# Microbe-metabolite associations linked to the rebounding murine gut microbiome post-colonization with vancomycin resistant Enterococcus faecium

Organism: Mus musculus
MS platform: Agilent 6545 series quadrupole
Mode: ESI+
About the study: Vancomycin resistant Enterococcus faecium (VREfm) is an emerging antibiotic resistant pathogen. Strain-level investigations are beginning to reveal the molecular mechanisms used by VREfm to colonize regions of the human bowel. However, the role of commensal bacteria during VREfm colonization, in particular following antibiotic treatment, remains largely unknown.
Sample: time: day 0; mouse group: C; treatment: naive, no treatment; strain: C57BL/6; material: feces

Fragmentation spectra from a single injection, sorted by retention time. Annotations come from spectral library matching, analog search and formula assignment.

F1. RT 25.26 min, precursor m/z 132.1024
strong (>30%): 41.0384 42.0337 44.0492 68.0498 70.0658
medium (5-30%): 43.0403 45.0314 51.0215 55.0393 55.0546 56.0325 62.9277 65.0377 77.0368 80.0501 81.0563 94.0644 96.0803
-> Ion C6H14NO2+, likely [M+H]+ of C6H13NO2; structure open. Estimated probability 0.95.

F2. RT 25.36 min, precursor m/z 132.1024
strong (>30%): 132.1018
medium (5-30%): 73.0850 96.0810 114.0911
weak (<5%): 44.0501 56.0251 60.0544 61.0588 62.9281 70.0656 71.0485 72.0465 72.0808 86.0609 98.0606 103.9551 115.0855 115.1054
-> Ion C6H14NO2+, likely [M+H]+ of C6H13NO2; structure open. Estimated probability 0.90.
Ranked candidates for C6H13NO2 [M+H]+: 9% 2-methylpiperidine-3,4-diol, CC1NCCC(O)C1O; 5% 1-methylpiperidine-3,4-diol, CN1CCC(O)C(O)C1; 3% 1,3-dimethylpyrrolidine-3,4-diol, CN1CC(O)C(C)(O)C1; 83% something else

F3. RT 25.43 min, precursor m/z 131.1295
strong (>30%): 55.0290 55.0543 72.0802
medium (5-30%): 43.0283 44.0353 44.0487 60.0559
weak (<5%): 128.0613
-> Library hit: Agmatine; C5H14N4; [M+H]+; NC(=N)NCCCCN.

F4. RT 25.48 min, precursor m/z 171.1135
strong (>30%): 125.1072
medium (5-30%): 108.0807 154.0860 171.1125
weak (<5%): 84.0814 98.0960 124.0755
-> The ion is C8H15N2O2+. Class: Carboxylic acids and derivatives. Estimated probability 1.00.

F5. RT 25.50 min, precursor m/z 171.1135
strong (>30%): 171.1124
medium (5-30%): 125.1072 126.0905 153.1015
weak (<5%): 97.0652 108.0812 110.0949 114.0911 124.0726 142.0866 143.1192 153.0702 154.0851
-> The ion is C8H15N2O2+. Estimated probability 1.00.
